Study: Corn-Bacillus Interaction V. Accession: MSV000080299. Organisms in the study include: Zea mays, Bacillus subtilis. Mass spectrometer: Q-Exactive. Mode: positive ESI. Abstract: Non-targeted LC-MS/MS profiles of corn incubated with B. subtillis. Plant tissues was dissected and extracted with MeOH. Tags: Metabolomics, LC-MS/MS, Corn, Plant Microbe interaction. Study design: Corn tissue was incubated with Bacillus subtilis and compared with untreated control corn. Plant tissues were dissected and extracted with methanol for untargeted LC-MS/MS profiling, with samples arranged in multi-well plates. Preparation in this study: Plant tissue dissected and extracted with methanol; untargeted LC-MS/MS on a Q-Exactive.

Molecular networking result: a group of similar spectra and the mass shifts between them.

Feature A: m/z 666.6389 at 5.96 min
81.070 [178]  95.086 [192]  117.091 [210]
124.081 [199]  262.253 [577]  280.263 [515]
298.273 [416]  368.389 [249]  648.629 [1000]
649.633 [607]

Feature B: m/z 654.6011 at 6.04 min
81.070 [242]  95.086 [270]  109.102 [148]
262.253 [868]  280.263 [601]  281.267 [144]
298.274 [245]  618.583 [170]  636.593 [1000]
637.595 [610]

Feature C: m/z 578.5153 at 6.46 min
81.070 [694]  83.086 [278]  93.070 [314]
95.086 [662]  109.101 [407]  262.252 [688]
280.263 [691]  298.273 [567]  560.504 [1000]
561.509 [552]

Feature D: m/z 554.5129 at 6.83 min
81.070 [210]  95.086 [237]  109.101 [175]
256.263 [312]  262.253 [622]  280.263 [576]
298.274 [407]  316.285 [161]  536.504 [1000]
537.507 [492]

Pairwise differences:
A = D +C8H16 (112.126)
B = D +C6H12O (100.088)
C = D +C2 (24.002)

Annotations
A: Main product ions: 648.629 C42H82NO3+, 280.263 C18H34NO+, 262.253 C18H32N+. C42H84NO4+; most likely C42H83NO4 as [M+H]+. No structure assigned.
D: C34H68NO4+; most likely C34H67NO4 as [M+H]+. No structure assigned. Class: Sphingolipids.
B: Ion formula C40H80NO5+; adduct and structure open.
C: Tentative composition C36H68NO4+. This ion alone may not settle the call.
